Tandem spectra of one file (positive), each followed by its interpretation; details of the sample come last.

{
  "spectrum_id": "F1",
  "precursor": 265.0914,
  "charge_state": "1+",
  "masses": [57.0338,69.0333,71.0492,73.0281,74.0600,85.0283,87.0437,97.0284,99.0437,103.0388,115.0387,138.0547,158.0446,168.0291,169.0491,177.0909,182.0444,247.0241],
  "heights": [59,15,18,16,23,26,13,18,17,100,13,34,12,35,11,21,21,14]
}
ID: Composition C10H17O8+; not identified further. Estimated probability 0.99. tR 1.7 min.
Peak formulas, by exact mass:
- 57.0338: C3H5O+
- 69.0333: C4H5O+ (C6H12O7 lost)
- 71.0492: C4H7O+ (C6H10O7 lost)
- 73.0281: C3H5O2+ (C7H12O6 lost)
- 85.0283: C4H5O2+ (C6H12O6 lost)
- 87.0437: C4H7O2+ (C6H10O6 lost)
- 97.0284: C5H5O2+ (C5H12O6 lost)
- 99.0437: C5H7O2+ (C5H10O6 lost)
- 103.0388: C4H7O3+ (C6H10O5 lost)
- 115.0387: C5H7O3+ (C5H10O5 lost)
- 169.0491: C8H9O4+ (C2H8O4 lost)

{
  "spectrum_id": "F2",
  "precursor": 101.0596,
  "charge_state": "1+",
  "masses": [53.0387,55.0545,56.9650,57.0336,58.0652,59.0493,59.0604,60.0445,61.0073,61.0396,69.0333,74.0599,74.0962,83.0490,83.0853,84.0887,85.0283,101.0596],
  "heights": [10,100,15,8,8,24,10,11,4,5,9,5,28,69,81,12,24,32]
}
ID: Ion C5H9O2+, likely [M+H]+ of C5H8O2; structure open. Estimated probability 0.93. tR 1.5 min.
Peak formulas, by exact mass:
- 53.0387: C4H5+ (CH4O2 lost)
- 55.0545: C4H7+ (CH2O2 lost)
- 57.0336: C3H5O+ (C2H4O lost)
- 59.0493: C3H7O+ (C2H2O lost)
- 69.0333: C4H5O+ (CH4O lost)
- 83.0490: C5H7O+ (H2O lost)
- 85.0283: C4H5O2+ (CH4 lost)
- 101.0596: C5H9O2+ precursor
Structure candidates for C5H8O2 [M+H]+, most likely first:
- Acetylacetone, CC(=O)CC(C)=O: 25%
- 4-Oxopentanal, CC(=O)CCC=O: 11%
- Glutaraldehyde, O=CCCCC=O: 7%
- 5-valerolactone, O=C1CCCCO1: 6%
- not listed: 51%

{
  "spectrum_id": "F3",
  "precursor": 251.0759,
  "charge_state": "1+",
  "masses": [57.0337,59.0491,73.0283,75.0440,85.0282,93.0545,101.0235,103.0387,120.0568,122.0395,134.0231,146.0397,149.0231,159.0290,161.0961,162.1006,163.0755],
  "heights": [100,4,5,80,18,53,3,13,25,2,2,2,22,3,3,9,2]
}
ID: Ion C9H15O8+, likely [M+H]+ of C9H14O8; structure open. Estimated probability 0.75. tR 1.6 min.
Peak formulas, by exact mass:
- 57.0337: C3H5O+ (C6H10O7 lost)
- 59.0491: C3H7O+ (C6H8O7 lost)
- 73.0283: C3H5O2+ (C6H10O6 lost)
- 75.0440: C3H7O2+ (C6H8O6 lost)
- 85.0282: C4H5O2+ (C5H10O6 lost)
- 93.0545: C3H9O3+ (C6H6O5 lost)
- 103.0387: C4H7O3+ (C5H8O5 lost)
- 120.0568: C8H8O+•
- 149.0231: C8H5O3+ (CH10O5 lost)
Structure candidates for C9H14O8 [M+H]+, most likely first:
- O=C1OC(C(O)CO)C(OCC(O)CO)=C1O: 17%
- O=C1OC(C(O)CO)C(O)=C1OCC(O)CO: 17%
- CC(O)COOC1=C(O)C(=O)OC1C(O)CO: 3%
- not listed: 63%

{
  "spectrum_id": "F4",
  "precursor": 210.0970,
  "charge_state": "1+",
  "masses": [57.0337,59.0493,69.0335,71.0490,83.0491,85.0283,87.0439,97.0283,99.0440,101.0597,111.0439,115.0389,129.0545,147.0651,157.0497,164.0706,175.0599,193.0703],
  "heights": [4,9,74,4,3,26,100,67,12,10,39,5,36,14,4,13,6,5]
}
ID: Ion C7H16NO6+, likely [M+NH4]+ of C7H12O6; structure open. Estimated probability 0.96. tR 1.5 min.
Peak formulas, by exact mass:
- 57.0337: C3H5O+ (C4H11NO5 lost)
- 59.0493: C3H7O+ (C4H9NO5 lost)
- 69.0335: C4H5O+ (C3H11NO5 lost)
- 71.0490: C4H7O+ (C3H9NO5 lost)
- 85.0283: C4H5O2+ (C3H11NO4 lost)
- 87.0439: C4H7O2+ (C3H9NO4 lost)
- 97.0283: C5H5O2+ (C2H11NO4 lost)
- 99.0440: C5H7O2+ (C2H9NO4 lost)
- 101.0597: C5H9O2+ (C2H7NO4 lost)
- 111.0439: C6H7O2+ (CH9NO4 lost)
- 115.0389: C5H7O3+ (C2H9NO3 lost)
- 129.0545: C6H9O3+ (CH7NO3 lost)
- 147.0651: C6H11O4+ (CH5NO2 lost)
- 157.0497: C7H9O4+ (2 H2O + NH3 lost)
- 175.0599: C7H11O5+ (H2O + NH3 lost)
- 193.0703: C7H13O6+ (NH3 lost)

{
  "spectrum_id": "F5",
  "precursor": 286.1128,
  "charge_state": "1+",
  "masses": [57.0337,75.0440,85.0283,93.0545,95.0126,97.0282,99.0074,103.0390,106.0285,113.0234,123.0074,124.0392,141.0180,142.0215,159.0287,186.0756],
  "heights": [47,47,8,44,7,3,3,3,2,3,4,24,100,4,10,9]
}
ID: Composition C9H20NO9+; not identified further. Estimated probability 1.00. tR 1.5 min.
Peak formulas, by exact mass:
- 57.0337: C3H5O+
- 75.0440: C3H7O2+
- 85.0283: C4H5O2+
- 93.0545: C3H9O3+ (C6H11NO6 lost)
- 95.0126: C5H3O2+ (C4H17NO7 lost)
- 141.0180: C6H5O4+ (C3H15NO5 lost)
- 159.0287: C6H7O5+ (C3H13NO4 lost)
- 186.0756: C8H12NO4+ (CH8O5 lost)

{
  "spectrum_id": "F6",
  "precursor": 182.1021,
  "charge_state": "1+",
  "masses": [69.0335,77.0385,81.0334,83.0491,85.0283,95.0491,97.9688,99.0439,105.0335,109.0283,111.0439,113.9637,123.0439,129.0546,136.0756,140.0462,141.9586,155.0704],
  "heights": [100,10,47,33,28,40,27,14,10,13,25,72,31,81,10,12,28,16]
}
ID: Ion C6H16NO5+, likely [M+NH4]+ of C6H12O5; structure open. Estimated probability 0.97. tR 1.5 min.
Peak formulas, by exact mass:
- 69.0335: C4H5O+ (C2H11NO4 lost)
- 81.0334: C5H5O+ (CH11NO4 lost)
- 83.0491: C5H7O+ (CH9NO4 lost)
- 85.0283: C4H5O2+ (C2H11NO3 lost)
- 99.0439: C5H7O2+ (CH9NO3 lost)
- 111.0439: C6H7O2+ (H9NO3 lost)
- 129.0546: C6H9O3+ (2 H2O + NH3 lost)
Structure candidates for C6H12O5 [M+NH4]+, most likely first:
- 1,5-anhydro-glucitol, OCC1OCC(O)C(O)C1O: 9%
- Arabino-2-deoxyhexose, OCC1OC(O)CC(O)C1O: 5%
- not listed: 86%

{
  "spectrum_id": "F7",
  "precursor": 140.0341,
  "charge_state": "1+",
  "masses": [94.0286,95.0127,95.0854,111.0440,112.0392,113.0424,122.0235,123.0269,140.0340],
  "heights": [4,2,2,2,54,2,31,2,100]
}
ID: Ion C6H6NO3+, likely [M+H]+ of C6H5NO3; structure open. Estimated probability 1.00. tR 1.6 min.
Peak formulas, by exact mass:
- 94.0286: C5H4NO+ (CH2O2 lost)
- 112.0392: C5H6NO2+ (CO lost)
- 122.0235: C6H4NO2+ (H2O lost)
- 140.0340: C6H6NO3+ precursor
Structure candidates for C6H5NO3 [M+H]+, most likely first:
- 5-Hydroxypicolinic acid, O=C(O)c1ccc(O)cn1: 16%
- 2-oxo-3H-pyridine-6-carboxylic acid, O=C1CC=CC(C(=O)O)=N1: 3%
- not listed: 81%

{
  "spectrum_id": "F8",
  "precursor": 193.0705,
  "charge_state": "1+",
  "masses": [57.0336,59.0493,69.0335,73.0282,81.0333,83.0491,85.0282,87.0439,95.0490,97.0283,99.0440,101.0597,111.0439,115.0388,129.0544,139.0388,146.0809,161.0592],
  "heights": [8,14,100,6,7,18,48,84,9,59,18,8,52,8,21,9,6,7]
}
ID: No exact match. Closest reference: Arabino-2-deoxyhexose, OCC1OC(O)CC(O)C1O ([M+H]+ 165.0757), shifted by +27.9949 (+CO). Formula C7H12O6, [M+H]+. Treat the relationship as a lead only. tR 1.5 min.
Peak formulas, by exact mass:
- 57.0336: C3H5O+ (C4H8O5 lost)
- 59.0493: C3H7O+ (C4H6O5 lost)
- 69.0335: C4H5O+ (C3H8O5 lost)
- 73.0282: C3H5O2+ (C4H8O4 lost)
- 81.0333: C5H5O+ (C2H8O5 lost)
- 83.0491: C5H7O+ (C2H6O5 lost)
- 85.0282: C4H5O2+ (C3H8O4 lost)
- 87.0439: C4H7O2+ (C3H6O4 lost)
- 95.0490: C6H7O+ (CH6O5 lost)
- 97.0283: C5H5O2+ (C2H8O4 lost)
- 99.0440: C5H7O2+ (C2H6O4 lost)
- 101.0597: C5H9O2+ (C2H4O4 lost)
- 111.0439: C6H7O2+ (CH6O4 lost)
- 115.0388: C5H7O3+ (C2H6O3 lost)
- 129.0544: C6H9O3+ (CH2O2 + H2O lost)
- 139.0388: C7H7O3+ (3 H2O lost)

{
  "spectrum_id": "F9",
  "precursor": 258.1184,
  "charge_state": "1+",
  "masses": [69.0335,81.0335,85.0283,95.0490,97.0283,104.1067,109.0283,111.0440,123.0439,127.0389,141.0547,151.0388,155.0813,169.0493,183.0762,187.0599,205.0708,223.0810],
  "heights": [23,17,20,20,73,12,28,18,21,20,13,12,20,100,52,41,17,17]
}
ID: Ion C8H20NO8+, likely [M+NH4]+ of C8H16O8; structure open. Estimated probability 0.94. tR 1.5 min.
Peak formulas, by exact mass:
- 69.0335: C4H5O+ (C4H15NO7 lost)
- 81.0335: C5H5O+ (C3H15NO7 lost)
- 85.0283: C4H5O2+ (C4H15NO6 lost)
- 95.0490: C6H7O+ (C2H13NO7 lost)
- 97.0283: C5H5O2+ (C3H15NO6 lost)
- 109.0283: C6H5O2+ (C2H15NO6 lost)
- 111.0440: C6H7O2+ (C2H13NO6 lost)
- 123.0439: C7H7O2+ (CH13NO6 lost)
- 127.0389: C6H7O3+ (C2H13NO5 lost)
- 141.0547: C7H9O3+ (CH11NO5 lost)
- 169.0493: C8H9O4+ (H11NO4 lost)
- 187.0599: C8H11O5+ (H9NO3 lost)
- 205.0708: C8H13O6+ (2 H2O + NH3 lost)
- 223.0810: C8H15O7+ (H2O + NH3 lost)

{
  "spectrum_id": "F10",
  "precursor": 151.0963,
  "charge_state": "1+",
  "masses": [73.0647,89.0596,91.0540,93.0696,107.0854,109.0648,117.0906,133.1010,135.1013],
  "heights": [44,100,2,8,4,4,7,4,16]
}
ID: Composition C6H15O4+; not identified further. Likely class: Organooxygen compounds. Estimated probability 1.00. tR 1.7 min.
Peak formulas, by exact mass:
- 73.0647: C4H9O+ (C2H6O3 lost)
- 89.0596: C4H9O2+ (C2H6O2 lost)

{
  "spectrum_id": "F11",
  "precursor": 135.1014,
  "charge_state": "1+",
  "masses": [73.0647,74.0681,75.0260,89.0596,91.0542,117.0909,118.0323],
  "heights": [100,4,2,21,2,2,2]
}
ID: Composition C6H15O3+; not identified further. Possibly formed in the source. Estimated probability 1.00. tR 1.6 min.
Peak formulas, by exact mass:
- 73.0647: C4H9O+ (C2H6O2 lost)
- 89.0596: C4H9O2+ (C2H6O lost)

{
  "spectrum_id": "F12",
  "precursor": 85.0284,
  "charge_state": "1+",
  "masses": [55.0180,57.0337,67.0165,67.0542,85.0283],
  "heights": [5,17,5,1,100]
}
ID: Composition C4H5O2+; not identified further. Possibly formed in the source. Estimated probability 1.00. tR 1.4 min.
Peak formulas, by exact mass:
- 55.0180: C3H3O+ (CH2O lost)
- 57.0337: C3H5O+ (CO lost)
- 85.0283: C4H5O2+ precursor

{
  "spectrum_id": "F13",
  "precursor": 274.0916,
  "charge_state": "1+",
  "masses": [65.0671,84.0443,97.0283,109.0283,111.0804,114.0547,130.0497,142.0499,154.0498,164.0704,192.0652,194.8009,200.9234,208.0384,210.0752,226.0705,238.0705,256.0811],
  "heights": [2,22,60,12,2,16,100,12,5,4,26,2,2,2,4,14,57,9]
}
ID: Composition C11H16NO7+; not identified further. Estimated probability 0.99. tR 1.8 min.
Peak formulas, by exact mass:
- 84.0443: C4H6NO+ (C7H10O6 lost)
- 97.0283: C5H5O2+ (C6H11NO5 lost)
- 109.0283: C6H5O2+ (C5H11NO5 lost)
- 114.0547: C5H8NO2+ (C6H8O5 lost)
- 130.0497: C5H8NO3+ (C6H8O4 lost)
- 142.0499: C6H8NO3+ (C5H8O4 lost)
- 154.0498: C7H8NO3+ (C4H8O4 lost)
- 164.0704: C9H10NO2+ (C2H6O5 lost)
- 192.0652: C10H10NO3+ (CH6O4 lost)
- 210.0752: C10H12NO4+ (CH2O2 + H2O lost)
- 226.0705: C10H12NO5+ (CH4O2 lost)
- 238.0705: C11H12NO5+ (2 H2O lost)
- 256.0811: C11H14NO6+ (H2O lost)
Structure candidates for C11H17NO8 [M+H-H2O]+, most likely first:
- N-Fructosyl pyroglutamate, O=C(O)C1CCC(=O)N1CC1(O)OC(CO)C(O)C1O: 12%
- O=C(O)C1CCC(=O)N1CC1(O)OCC(O)C(O)C1O: 7%
- O=C(CN1C(=O)CCC1C(=O)O)C(O)C(O)C(O)CO: 4%
- not listed: 77%

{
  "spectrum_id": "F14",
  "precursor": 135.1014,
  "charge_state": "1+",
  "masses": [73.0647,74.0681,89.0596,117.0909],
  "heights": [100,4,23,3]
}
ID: Composition C6H15O3+; not identified further. Estimated probability 1.00. tR 1.4 min.
Peak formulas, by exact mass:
- 73.0647: C4H9O+ (C2H6O2 lost)
- 89.0596: C4H9O2+ (C2H6O lost)

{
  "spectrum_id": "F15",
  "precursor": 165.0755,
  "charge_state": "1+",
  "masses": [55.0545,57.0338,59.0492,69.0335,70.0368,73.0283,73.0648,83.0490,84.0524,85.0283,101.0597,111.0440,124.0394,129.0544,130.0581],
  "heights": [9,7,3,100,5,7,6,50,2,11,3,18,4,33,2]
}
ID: Composition C6H13O5+; not identified further. Estimated probability 1.00. tR 1.4 min.
Peak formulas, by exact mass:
- 55.0545: C4H7+ (C2H6O5 lost)
- 57.0338: C3H5O+ (C3H8O4 lost)
- 69.0335: C4H5O+ (C2H8O4 lost)
- 73.0283: C3H5O2+ (C3H8O3 lost)
- 73.0648: C4H9O+ (C2H4O4 lost)
- 83.0490: C5H7O+ (CH6O4 lost)
- 85.0283: C4H5O2+ (C2H8O3 lost)
- 111.0440: C6H7O2+ (3 H2O lost)
- 129.0544: C6H9O3+ (2 H2O lost)

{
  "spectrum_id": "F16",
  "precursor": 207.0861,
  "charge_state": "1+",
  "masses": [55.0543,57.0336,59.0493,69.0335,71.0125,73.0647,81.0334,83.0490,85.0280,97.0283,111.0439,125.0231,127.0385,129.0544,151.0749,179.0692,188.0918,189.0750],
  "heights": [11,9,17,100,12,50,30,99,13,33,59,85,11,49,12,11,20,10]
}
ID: Ion C8H15O6+, likely [M+H]+ of C8H14O6; structure open. Estimated probability 0.94. tR 1.4 min.
Peak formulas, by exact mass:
- 55.0543: C4H7+ (C4H8O6 lost)
- 57.0336: C3H5O+ (C5H10O5 lost)
- 59.0493: C3H7O+ (C5H8O5 lost)
- 69.0335: C4H5O+ (C4H10O5 lost)
- 71.0125: C3H3O2+ (C5H12O4 lost)
- 73.0647: C4H9O+ (C4H6O5 lost)
- 81.0334: C5H5O+ (C3H10O5 lost)
- 83.0490: C5H7O+ (C3H8O5 lost)
- 85.0280: C4H5O2+ (C4H10O4 lost)
- 97.0283: C5H5O2+ (C3H10O4 lost)
- 111.0439: C6H7O2+ (C2H8O4 lost)
- 125.0231: C6H5O3+ (C2H10O3 lost)
- 127.0385: C6H7O3+ (C2H8O3 lost)
- 129.0544: C6H9O3+ (C2H6O3 lost)
- 189.0750: C8H13O5+ (H2O lost)

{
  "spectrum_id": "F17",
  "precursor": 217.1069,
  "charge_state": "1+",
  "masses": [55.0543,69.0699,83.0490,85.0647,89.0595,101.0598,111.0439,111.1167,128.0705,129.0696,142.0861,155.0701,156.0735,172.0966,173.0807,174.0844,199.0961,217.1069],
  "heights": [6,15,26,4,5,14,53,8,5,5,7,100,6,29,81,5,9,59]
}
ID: Composition C10H17O5+; not identified further. Estimated probability 0.99. tR 1.6 min.
Peak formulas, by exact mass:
- 55.0543: C4H7+ (C6H10O5 lost)
- 69.0699: C5H9+ (C5H8O5 lost)
- 83.0490: C5H7O+ (C5H10O4 lost)
- 85.0647: C5H9O+ (C5H8O4 lost)
- 89.0595: C4H9O2+ (C6H8O3 lost)
- 101.0598: C5H9O2+ (C5H8O3 lost)
- 111.0439: C6H7O2+ (C4H10O3 lost)
- 111.1167: C8H15+ (C2H2O5 lost)
- 155.0701: C8H11O3+ (C2H6O2 lost)
- 173.0807: C8H13O4+ (C2H4O lost)
- 199.0961: C10H15O4+ (H2O lost)
- 217.1069: C10H17O5+ precursor

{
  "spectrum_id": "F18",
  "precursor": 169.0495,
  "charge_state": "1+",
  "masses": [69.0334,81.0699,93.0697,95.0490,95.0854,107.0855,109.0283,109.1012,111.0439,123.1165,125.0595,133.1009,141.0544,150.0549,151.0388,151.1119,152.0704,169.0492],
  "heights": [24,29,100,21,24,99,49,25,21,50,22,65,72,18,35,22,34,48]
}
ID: Ion C8H9O4+, likely [M+H]+ of C8H8O4; structure open. Estimated probability 0.95. tR 1.5 min.
Peak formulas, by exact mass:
- 69.0334: C4H5O+ (C4H4O3 lost)
- 81.0699: C6H9+ (C2O4 lost)
- 95.0490: C6H7O+ (C2H2O3 lost)
- 109.0283: C6H5O2+ (C2H4O2 lost)
- 111.0439: C6H7O2+ (C2H2O2 lost)
- 125.0595: C7H9O2+ (CO2 lost)
- 141.0544: C7H9O3+ (CO lost)
- 151.0388: C8H7O3+ (H2O lost)
- 169.0492: C8H9O4+ precursor
Structure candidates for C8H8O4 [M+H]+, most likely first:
- 2,6-Dimethoxyquinone, COC1=CC(=O)C=C(OC)C1=O: 16%
- 2,5-Dimethoxy-1,4-benzoquinone, COC1=CC(=O)C(OC)=CC1=O: 10%
- 4,5-dimethoxycyclohexa-3,5-diene-1,2-dione, COC1=CC(=O)C(=O)C=C1OC: 4%
- 3,5-dimethoxycyclohexa-3,5-diene-1,2-dione, COC1=CC(=O)C(=O)C(OC)=C1: 4%
- not listed: 66%

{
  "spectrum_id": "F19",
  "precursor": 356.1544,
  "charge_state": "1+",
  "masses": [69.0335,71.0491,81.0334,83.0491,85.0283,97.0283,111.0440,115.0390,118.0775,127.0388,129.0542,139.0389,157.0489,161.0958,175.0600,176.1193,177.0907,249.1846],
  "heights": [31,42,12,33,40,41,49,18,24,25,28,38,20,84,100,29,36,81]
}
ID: Ion C13H26NO10+, likely [M+NH4]+ of C13H22O10; structure open. Estimated probability 0.98. tR 1.6 min.
Peak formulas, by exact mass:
- 69.0335: C4H5O+
- 71.0491: C4H7O+
- 81.0334: C5H5O+
- 83.0491: C5H7O+
- 85.0283: C4H5O2+
- 97.0283: C5H5O2+
- 111.0440: C6H7O2+
- 115.0390: C5H7O3+
- 118.0775: C9H10+•
- 127.0388: C6H7O3+
- 129.0542: C6H9O3+
- 139.0389: C7H7O3+
- 157.0489: C7H9O4+ (C6H17NO6 lost)
- 161.0958: C11H13O+ (C2H13NO9 lost)
- 175.0600: C7H11O5+ (C6H15NO5 lost)
- 176.1193: C12H16O+•
- 177.0907: C11H13O2+ (C2H13NO8 lost)

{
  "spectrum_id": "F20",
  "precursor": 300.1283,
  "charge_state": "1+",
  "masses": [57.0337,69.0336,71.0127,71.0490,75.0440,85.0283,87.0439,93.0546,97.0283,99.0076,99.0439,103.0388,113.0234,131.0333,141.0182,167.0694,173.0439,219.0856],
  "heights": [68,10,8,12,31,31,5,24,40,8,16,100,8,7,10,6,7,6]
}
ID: Ion C10H22NO9+, likely [M+NH4]+ of C10H18O9; structure open. Estimated probability 0.97. tR 1.7 min.
Peak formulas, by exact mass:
- 57.0337: C3H5O+
- 69.0336: C4H5O+
- 71.0127: C3H3O2+
- 71.0490: C4H7O+
- 75.0440: C3H7O2+
- 85.0283: C4H5O2+
- 87.0439: C4H7O2+
- 93.0546: C3H9O3+
- 97.0283: C5H5O2+
- 99.0076: C4H3O3+
- 99.0439: C5H7O2+
- 103.0388: C4H7O3+ (C6H15NO6 lost)
- 113.0234: C5H5O3+ (C5H17NO6 lost)
- 131.0333: C5H7O4+ (C5H15NO5 lost)
- 141.0182: C6H5O4+ (C4H17NO5 lost)
- 167.0694: C9H11O3+ (CH11NO6 lost)
- 173.0439: C7H9O5+ (C3H13NO4 lost)
- 219.0856: C9H15O6+ (CH7NO3 lost)

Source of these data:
Organisms in the study include: Bacteria, Fungi
Mass spectrometer: Q Exactive Plus
Method: reverse phase LC-MS/MS, Q Exactive Plus
Extract: 50% methanol soak
Material: wood shavings extract
Title: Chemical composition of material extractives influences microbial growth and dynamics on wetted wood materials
Tags: metabolomics, built environment, wood
Repository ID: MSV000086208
